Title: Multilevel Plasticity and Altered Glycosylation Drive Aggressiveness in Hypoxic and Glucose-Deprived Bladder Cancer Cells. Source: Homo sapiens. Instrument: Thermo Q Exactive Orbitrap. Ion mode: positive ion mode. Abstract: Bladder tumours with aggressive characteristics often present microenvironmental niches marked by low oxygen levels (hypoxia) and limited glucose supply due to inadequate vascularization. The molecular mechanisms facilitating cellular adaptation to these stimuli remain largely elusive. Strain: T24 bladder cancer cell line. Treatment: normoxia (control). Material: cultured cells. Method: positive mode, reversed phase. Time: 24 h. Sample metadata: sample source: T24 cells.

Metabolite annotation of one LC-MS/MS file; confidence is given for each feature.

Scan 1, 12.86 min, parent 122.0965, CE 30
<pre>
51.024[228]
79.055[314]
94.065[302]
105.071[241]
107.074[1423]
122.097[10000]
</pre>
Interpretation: C8H12N+; most likely C8H11N as [M+H]+. No structure assigned.
Chance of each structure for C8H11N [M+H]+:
3,5-Xylidine, Cc1cc(C)cc(N)c1 (30%)
2,5-Xylidine, Cc1ccc(C)c(N)c1 (10%)
2,4-Dimethylaniline, Cc1ccc(N)c(C)c1 (9%)
other (51%)
Peak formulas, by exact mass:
51.024 = C4H3+ (loss of C4H9N)
79.055 = C6H7+ (loss of C2H5N)
94.065 = C6H8N+ (loss of C2H4)
105.071 = C8H9+ (loss of NH3)
107.074 = C7H9N+•
122.097 = C8H12N+ precursor

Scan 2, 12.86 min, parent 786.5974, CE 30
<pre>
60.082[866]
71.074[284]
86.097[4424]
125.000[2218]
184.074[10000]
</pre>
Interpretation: [M+H]+ of PC 36:2, C44H84NO8P (rule-based lipid annotation). Only the total of carbons and double bonds is known.
Peak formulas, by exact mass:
60.082 = C3H10N+
86.097 = C5H12N+
125.000 = C2H6O4P+
184.074 = C5H15NO4P+

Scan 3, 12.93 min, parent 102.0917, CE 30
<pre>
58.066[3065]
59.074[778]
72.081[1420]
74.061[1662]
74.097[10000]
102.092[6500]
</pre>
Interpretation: Composition C5H12NO+; not identified further.
Peak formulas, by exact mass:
58.066 = C3H8N+ (loss of C2H4O)
72.081 = C4H10N+ (loss of CH2O)
74.061 = C3H8NO+ (loss of C2H4)
74.097 = C4H12N+ (loss of CO)
102.092 = C5H12NO+ precursor

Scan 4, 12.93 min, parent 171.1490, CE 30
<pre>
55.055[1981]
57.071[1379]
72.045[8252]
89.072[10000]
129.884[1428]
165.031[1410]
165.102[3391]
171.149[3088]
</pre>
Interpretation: C9H19N2O+; most likely C9H18N2O as [M+H]+. No structure assigned.
Chance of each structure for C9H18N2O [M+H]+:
3-Cyclohexyl-1,1-dimethylurea, CN(C)C(=O)NC1CCCCC1 (28%)
N,N,4,4,6-pentamethyl-5,6-dihydro-1,3-oxazin-2-amine, CC1CC(C)(C)N=C(N(C)C)O1 (4%)
other (68%)
Peak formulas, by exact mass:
55.055 = C4H7+
57.071 = C4H9+
72.045 = C3H6NO+ (loss of C6H13N)
89.072 = C3H9N2O+ (loss of C6H10)
171.149 = C9H19N2O+ precursor

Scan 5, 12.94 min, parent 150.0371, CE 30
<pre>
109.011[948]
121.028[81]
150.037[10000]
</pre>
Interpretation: Composition C8H8NS+; not identified further. Class: Benzothiazoles.
Peak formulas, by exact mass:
109.011 = C6H5S+ (loss of C2H3N)
150.037 = C8H8NS+ precursor

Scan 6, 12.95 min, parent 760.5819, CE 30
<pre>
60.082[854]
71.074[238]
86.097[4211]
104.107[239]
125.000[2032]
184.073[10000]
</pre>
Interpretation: [M+H]+ of PC 34:1, C42H82NO8P (rule-based lipid annotation). Sum composition; the individual chains are not resolved.
Peak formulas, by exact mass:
60.082 = C3H10N+
86.097 = C5H12N+
125.000 = C2H6O4P+
184.073 = C5H15NO4P+

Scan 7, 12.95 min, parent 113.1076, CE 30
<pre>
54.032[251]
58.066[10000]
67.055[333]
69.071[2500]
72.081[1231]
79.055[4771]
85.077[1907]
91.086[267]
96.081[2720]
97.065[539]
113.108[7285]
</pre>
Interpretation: C6H13N2+; most likely C6H12N2 as [M+H]+. No structure assigned.
Peak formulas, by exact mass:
58.066 = C3H8N+ (loss of C3H5N)
69.071 = C5H9+ (loss of CH4N2)
72.081 = C4H10N+ (loss of C2H3N)
85.077 = C4H9N2+ (loss of C2H4)
96.081 = C6H10N+ (loss of NH3)
113.108 = C6H13N2+ precursor

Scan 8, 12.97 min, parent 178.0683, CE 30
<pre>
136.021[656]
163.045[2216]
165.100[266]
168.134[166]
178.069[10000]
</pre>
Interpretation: Composition C10H12NS+; not identified further.
Peak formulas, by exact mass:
136.021 = C7H6NS+ (loss of C3H6)
163.045 = C9H9NS+•
178.069 = C10H12NS+ precursor

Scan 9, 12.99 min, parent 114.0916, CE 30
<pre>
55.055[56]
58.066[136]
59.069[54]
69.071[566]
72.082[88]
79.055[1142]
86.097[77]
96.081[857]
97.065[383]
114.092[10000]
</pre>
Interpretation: Composition C6H12NO+; not identified further.
Peak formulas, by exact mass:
55.055 = C4H7+ (loss of C2H5NO)
58.066 = C3H8N+ (loss of C3H4O)
69.071 = C5H9+ (loss of CH3NO)
72.082 = C4H10N+ (loss of C2H2O)
79.055 = C6H7+ (loss of H2O + NH3)
86.097 = C5H12N+ (loss of CO)
96.081 = C6H10N+ (loss of H2O)
97.065 = C6H9O+ (loss of NH3)
114.092 = C6H12NO+ precursor

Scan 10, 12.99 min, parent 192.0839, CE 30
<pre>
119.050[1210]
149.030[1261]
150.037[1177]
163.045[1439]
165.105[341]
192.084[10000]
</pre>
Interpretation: Composition C11H14NS+; not identified further.
Peak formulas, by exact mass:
149.030 = C8H7NS+•
150.037 = C8H8NS+ (loss of C3H6)
163.045 = C9H9NS+•
192.084 = C11H14NS+ precursor

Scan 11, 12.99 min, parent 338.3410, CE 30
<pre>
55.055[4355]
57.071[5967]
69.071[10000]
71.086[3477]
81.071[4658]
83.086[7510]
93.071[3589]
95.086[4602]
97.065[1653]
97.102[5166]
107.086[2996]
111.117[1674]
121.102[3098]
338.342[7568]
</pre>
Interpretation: Composition C22H44NO+; not identified further.
Peak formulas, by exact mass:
55.055 = C4H7+
57.071 = C4H9+
69.071 = C5H9+
71.086 = C5H11+
81.071 = C6H9+
83.086 = C6H11+
93.071 = C7H9+
95.086 = C7H11+
97.065 = C6H9O+
97.102 = C7H13+
107.086 = C8H11+
111.117 = C8H15+
121.102 = C9H13+
338.342 = C22H44NO+ precursor

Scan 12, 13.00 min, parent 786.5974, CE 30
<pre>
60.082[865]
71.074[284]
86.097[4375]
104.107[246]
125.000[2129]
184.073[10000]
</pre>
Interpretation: phosphatidylcholine; PC 36:2; C44H84NO8P; [M+H]+.
Peak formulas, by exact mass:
60.082 = C3H10N+
86.097 = C5H12N+
125.000 = C2H6O4P+
184.073 = C5H15NO4P+

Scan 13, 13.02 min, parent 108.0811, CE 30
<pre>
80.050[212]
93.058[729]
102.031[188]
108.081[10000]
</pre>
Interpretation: Composition C7H10N+; not identified further.
Chance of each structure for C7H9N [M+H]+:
3-ethylpyridine, CCc1cccnc1 (37%)
4-Methylaniline, Cc1ccc(N)cc1 (10%)
N-Methylaniline, CNc1ccccc1 (9%)
other (44%)
Peak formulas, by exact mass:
80.050 = C5H6N+ (loss of C2H4)
93.058 = C6H7N+•
108.081 = C7H10N+ precursor

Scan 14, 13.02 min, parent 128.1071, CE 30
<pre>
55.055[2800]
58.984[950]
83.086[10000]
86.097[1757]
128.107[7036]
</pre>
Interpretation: Composition C7H14NO+; not identified further.
Chance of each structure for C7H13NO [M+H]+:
N-Cyclohexylformamide, O=CNC1CCCCC1 (47%)
Cyclohexanecarboxamide, NC(=O)C1CCCCC1 (9%)
other (44%)
Peak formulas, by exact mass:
55.055 = C4H7+ (loss of C3H7NO)
83.086 = C6H11+ (loss of CH3NO)
86.097 = C5H12N+ (loss of C2H2O)
128.107 = C7H14NO+ precursor

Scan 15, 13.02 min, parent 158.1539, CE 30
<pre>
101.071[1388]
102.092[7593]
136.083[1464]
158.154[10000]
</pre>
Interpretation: Composition C9H20NO+; not identified further.
Peak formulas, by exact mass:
102.092 = C5H12NO+ (loss of C4H8)
158.154 = C9H20NO+ precursor

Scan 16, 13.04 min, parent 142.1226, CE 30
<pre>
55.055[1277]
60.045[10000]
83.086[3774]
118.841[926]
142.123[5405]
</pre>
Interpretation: C8H16NO+; most likely C8H15NO as [M+H]+. No structure assigned.
Chance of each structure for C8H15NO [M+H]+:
N-Cyclohexylacetamide, CC(=O)NC1CCCCC1 (47%)
other (53%)
Peak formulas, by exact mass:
55.055 = C4H7+ (loss of C4H9NO)
60.045 = C2H6NO+ (loss of C6H10)
83.086 = C6H11+ (loss of C2H5NO)
142.123 = C8H16NO+ precursor

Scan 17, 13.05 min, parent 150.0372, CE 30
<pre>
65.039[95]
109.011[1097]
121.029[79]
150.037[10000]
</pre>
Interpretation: Composition C8H8NS+; not identified further. Class: Benzothiazoles.
Peak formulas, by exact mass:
65.039 = C5H5+ (loss of C3H3NS)
109.011 = C6H5S+ (loss of C2H3N)
150.037 = C8H8NS+ precursor

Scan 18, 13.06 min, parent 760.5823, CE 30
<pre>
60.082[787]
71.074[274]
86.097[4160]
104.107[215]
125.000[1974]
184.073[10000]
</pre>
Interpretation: phosphatidylcholine; PC 34:1; C42H82NO8P; [M+H]+.
Peak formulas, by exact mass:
60.082 = C3H10N+
86.097 = C5H12N+
125.000 = C2H6O4P+
184.073 = C5H15NO4P+

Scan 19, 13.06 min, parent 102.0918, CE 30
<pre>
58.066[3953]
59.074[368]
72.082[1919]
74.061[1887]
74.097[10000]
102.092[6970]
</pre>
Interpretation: Composition C5H12NO+; not identified further.
Peak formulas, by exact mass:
58.066 = C3H8N+ (loss of C2H4O)
72.082 = C4H10N+ (loss of CH2O)
74.061 = C3H8NO+ (loss of C2H4)
74.097 = C4H12N+ (loss of CO)
102.092 = C5H12NO+ precursor

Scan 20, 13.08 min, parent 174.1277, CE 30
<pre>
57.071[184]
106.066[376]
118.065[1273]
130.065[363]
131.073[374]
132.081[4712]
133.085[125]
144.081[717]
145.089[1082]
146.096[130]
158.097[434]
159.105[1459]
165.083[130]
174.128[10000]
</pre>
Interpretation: Putatively 2,2,4-Trimethyl-1,2-dihydroquinoline (C12H15N, [M+H]+): CC1(C)C=C(C)c2ccccc2N1 No standard was run, so an isomer is possible.
Peak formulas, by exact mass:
118.065 = C8H8N+ (loss of C4H8)
132.081 = C9H10N+ (loss of C3H6)
144.081 = C10H10N+ (loss of C2H6)
145.089 = C10H11N+•
158.097 = C11H12N+ (loss of CH4)
159.105 = C11H13N+•
174.128 = C12H16N+ precursor
